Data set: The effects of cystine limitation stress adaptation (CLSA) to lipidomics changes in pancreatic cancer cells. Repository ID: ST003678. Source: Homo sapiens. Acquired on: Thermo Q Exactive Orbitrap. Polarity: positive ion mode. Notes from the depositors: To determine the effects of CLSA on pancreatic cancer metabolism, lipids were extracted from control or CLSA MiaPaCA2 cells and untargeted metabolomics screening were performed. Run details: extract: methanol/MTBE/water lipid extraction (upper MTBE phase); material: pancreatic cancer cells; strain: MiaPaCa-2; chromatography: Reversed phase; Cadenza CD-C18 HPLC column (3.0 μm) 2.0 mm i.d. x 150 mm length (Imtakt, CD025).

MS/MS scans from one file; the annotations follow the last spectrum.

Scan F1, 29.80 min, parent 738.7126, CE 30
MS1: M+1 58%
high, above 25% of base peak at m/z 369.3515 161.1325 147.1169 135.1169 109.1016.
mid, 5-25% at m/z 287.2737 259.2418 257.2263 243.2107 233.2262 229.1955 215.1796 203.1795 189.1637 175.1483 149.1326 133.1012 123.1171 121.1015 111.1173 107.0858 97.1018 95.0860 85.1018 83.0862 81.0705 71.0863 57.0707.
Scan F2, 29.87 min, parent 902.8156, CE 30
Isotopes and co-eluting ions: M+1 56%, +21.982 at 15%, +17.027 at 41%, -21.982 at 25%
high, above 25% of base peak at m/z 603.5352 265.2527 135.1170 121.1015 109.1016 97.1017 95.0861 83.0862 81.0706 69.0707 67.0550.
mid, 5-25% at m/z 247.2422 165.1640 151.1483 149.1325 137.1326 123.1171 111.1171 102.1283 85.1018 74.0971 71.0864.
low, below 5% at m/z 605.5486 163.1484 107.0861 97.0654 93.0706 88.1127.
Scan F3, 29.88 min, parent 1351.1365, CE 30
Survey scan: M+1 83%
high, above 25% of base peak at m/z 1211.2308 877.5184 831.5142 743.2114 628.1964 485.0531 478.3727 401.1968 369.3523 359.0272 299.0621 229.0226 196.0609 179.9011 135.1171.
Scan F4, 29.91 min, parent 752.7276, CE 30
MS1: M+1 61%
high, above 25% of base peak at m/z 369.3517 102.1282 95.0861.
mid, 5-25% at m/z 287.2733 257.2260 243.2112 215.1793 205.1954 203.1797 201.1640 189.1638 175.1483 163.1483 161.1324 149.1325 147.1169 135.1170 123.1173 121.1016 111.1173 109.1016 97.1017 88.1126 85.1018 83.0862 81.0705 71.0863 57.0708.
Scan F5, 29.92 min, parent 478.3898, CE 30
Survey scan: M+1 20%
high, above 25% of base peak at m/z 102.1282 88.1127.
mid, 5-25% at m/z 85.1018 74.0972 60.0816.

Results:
F1 (738.7126): Lipid: CE 23:1 (C50H88O2, [M+NH4]+). The chain is known only by its carbons and double bonds.
Peak formulas, by exact mass: 57.0707 C4H9+ | 71.0863 C5H11+ | 81.0705 C6H9+ | 83.0862 C6H11+ | 85.1018 C6H13+ | 95.0860 C7H11+ | 97.1018 C7H13+ | 107.0858 C8H11+ | 109.1016 C8H13+ | 111.1173 C8H15+ | 121.1015 C9H13+ | 123.1171 C9H15+ | 133.1012 C10H13+ | 135.1169 C10H15+ | 147.1169 C11H15+ | 149.1326 C11H17+ | 161.1325 C12H17+ | 175.1483 C13H19+ | 189.1637 C14H21+ | 203.1795 C15H23+ | 215.1796 C16H23+ | 229.1955 C17H25+ | 233.2262 C17H29+ | 243.2107 C18H27+ | 257.2263 C19H29+ | 259.2418 C19H31+ | 287.2737 C21H35+ | 369.3515 C27H45+
F2 (902.8156): Composition C57H108NO6+; not identified further. Likely class: Glycerolipids. Confidence 1.00.
Peak formulas, by exact mass: 67.0550 C5H7+ | 69.0707 C5H9+ | 71.0864 C5H11+ | 81.0706 C6H9+ | 83.0862 C6H11+ | 85.1018 C6H13+ | 93.0706 C7H9+ | 95.0861 C7H11+ | 97.0654 C6H9O+ | 97.1017 C7H13+ | 107.0861 C8H11+ | 109.1016 C8H13+ | 111.1171 C8H15+ | 121.1015 C9H13+ | 123.1171 C9H15+ | 135.1170 C10H15+ | 137.1326 C10H17+ | 149.1325 C11H17+ | 151.1483 C11H19+ | 163.1484 C12H19+ | 165.1640 C12H21+ | 247.2422 C18H31+ | 265.2527 C18H33O+ | 603.5352 C39H71O4+ | 605.5486 C39H73O4+
F3 (1351.1365): Not annotated.
F4 (752.7276): Composition C51H94NO2+; not identified further. Likely class: Steroids and steroid derivatives. Confidence 1.00.
Peak formulas, by exact mass: 57.0708 C4H9+ | 71.0863 C5H11+ | 81.0705 C6H9+ | 83.0862 C6H11+ | 85.1018 C6H13+ | 95.0861 C7H11+ | 97.1017 C7H13+ | 109.1016 C8H13+ | 111.1173 C8H15+ | 121.1016 C9H13+ | 123.1173 C9H15+ | 135.1170 C10H15+ | 147.1169 C11H15+ | 149.1325 C11H17+ | 161.1324 C12H17+ | 163.1483 C12H19+ | 175.1483 C13H19+ | 189.1638 C14H21+ | 201.1640 C15H21+ | 203.1797 C15H23+ | 205.1954 C15H25+ | 215.1793 C16H23+ | 243.2112 C18H27+ | 257.2260 C19H29+ | 287.2733 C21H35+ | 369.3517 C27H45+
F5 (478.3898): Tentative composition C29H52NO4+. Likely class: Steroids and steroid derivatives.
Peak formulas, by exact mass: 85.1018 C6H13+
